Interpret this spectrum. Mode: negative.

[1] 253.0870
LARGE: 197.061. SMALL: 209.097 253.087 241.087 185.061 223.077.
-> Ketoprofen, CC(C(=O)O)c1cccc(C(=O)c2ccccc2)c1; C16H14O3, [M-H]-. No standard was run.
Chance of each structure for C16H14O3 [M-H]-: Ketoprofen, CC(C(=O)O)c1cccc(C(=O)c2ccccc2)c1: 100%; not listed: 0%
